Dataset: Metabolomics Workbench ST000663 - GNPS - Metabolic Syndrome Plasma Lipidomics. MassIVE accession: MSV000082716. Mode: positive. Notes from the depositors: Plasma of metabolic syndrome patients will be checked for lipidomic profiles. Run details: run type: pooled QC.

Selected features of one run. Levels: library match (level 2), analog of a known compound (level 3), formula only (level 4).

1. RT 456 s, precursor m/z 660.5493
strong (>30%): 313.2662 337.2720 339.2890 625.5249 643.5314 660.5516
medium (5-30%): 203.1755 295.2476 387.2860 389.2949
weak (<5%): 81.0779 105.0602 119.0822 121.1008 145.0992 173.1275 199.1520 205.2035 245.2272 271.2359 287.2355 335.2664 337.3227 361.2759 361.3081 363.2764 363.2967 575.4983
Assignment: Fragments are those of a diacylglycerol. Mass fits DG 38:5, C41H70O5, as [M+NH4]+.
Annotated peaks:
660.5516 C41H74NO5+ precursor
643.5314 C41H71O5+ loss of NH3
389.2949 C24H39NO3+•
361.3081 C24H41O2+
361.2759 C23H37O3+
339.2890 C21H39O3+
337.2720 C21H37O3+
287.2355 C20H31O+
121.1008 C9H13+

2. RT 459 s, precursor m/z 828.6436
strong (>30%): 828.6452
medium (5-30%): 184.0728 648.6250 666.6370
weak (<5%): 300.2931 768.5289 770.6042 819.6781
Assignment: The ion is best explained as C47H91NO8P+.
Annotated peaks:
828.6452 C47H91NO8P+ precursor
770.6042 C44H85NO7P+ loss of C3H6O
666.6370 C42H84NO4+
184.0728 C5H15NO4P+

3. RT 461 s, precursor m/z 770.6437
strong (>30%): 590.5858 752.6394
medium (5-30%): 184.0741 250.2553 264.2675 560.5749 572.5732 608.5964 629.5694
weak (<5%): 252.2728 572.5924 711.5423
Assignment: Likely formula C45H87NO8 ([M+H]+, ion C45H88NO8+). Class: Sphingolipids. (p = 0.99).
Annotated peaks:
752.6394 C45H86NO7+ loss of H2O
629.5694 C38H77O6+
608.5964 C39H78NO3+
590.5858 C39H76NO2+
560.5749 C38H74NO+
264.2675 C18H34N+
184.0741 C9H12O4+•

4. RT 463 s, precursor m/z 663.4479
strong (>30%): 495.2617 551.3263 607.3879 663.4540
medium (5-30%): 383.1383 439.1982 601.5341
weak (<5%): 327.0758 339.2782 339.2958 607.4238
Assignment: Neutral formula C42H63O4P ([M+H]+); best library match Tris(2,4-di-tert-butylphenyl)phosphate, SMILES CC(C)(C)c1ccc(OP(=O)(Oc2ccc(C(C)(C)C)cc2C(C)(C)C)Oc2ccc(C(C)(C)C)cc2C(C)(C)C)c(C(C)(C)C)c1.
Annotated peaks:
663.4540 C42H64O4P+ precursor
607.3879 C38H56O4P+ loss of C4H8
551.3263 C34H48O4P+

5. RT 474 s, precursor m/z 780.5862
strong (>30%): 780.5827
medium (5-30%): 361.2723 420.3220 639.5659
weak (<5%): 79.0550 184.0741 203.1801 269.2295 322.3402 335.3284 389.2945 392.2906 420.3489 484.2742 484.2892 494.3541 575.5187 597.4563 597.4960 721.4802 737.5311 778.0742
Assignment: Formula only (level 4): ion C45H83NO7P+; adduct uncertain.
Annotated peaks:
780.5827 C45H83NO7P+ precursor
575.5187 C34H72O4P+
420.3220 C22H47NO4P+
392.2906 C20H43NO4P+
361.2723 C23H37O3+
203.1801 C15H23+
184.0741 C5H15NO4P+

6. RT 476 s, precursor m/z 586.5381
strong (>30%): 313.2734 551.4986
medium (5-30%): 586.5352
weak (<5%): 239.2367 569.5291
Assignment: Head-group and chain ions give diacylglycerol: DG 16:0_16:0, C35H68O5, [M+NH4]+.
Annotated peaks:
586.5352 C35H72NO5+ precursor
313.2734 C19H37O3+

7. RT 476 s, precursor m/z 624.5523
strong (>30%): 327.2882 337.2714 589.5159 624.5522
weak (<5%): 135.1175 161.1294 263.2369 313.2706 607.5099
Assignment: DG 17:0_18:2, C38H70O5, [M+NH4]+; diacylglycerol by its class-specific fragments.
Annotated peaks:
624.5522 C38H74NO5+ precursor
589.5159 C38H69O4+ loss of H2O + NH3
327.2882 C20H39O3+

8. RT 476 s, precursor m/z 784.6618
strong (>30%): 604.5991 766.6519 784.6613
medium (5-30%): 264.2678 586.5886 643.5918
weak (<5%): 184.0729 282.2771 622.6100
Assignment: Likely formula C46H89NO8 ([M+H]+, ion C46H90NO8+). (p = 1.00).
Annotated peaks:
784.6613 C46H90NO8+ precursor
766.6519 C46H88NO7+ loss of H2O
643.5918 C39H79O6+
622.6100 C40H80NO3+
264.2678 C18H34N+

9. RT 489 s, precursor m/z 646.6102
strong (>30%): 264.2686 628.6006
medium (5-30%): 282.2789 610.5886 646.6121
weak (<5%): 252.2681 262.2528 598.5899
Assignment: ceramide; Cer 18:1;O2/24:2; C42H79NO3; [M+H]+.
Annotated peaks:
646.6121 C42H80NO3+ precursor
628.6006 C42H78NO2+ loss of H2O
282.2789 C18H36NO+
264.2686 C18H34N+
252.2681 C17H34N+

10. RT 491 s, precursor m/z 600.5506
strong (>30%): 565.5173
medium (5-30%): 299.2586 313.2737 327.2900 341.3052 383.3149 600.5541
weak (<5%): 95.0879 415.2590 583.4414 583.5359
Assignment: diacylglycerol; DG 33:0; C36H70O5; [M+NH4]+. Only the total of carbons and double bonds is known.
Annotated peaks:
600.5541 C36H74NO5+ precursor
565.5173 C36H69O4+ loss of H2O + NH3
341.3052 C21H41O3+
327.2900 C20H39O3+
313.2737 C19H37O3+
299.2586 C18H35O3+

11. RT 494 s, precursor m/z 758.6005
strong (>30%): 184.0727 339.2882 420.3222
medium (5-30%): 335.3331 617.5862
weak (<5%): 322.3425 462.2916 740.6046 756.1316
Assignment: Ion formula C43H85NO7P+; adduct and structure open. (p = 0.99).
Annotated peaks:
617.5862 C41H77O3+
420.3222 C22H47NO4P+
339.2882 C21H39O3+
335.3331 C23H43O+
184.0727 C5H15NO4P+

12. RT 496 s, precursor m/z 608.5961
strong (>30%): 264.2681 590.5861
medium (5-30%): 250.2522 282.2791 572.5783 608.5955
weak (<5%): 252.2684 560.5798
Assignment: Lipid: Cer 18:1;O2/21:0 (C39H77NO3, [M+H]+).
Annotated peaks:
608.5955 C39H78NO3+ precursor
590.5861 C39H76NO2+ loss of H2O
572.5783 C39H74NO+ loss of 2 H2O
282.2791 C18H36NO+
264.2681 C18H34N+
252.2684 C17H34N+
250.2522 C17H32N+
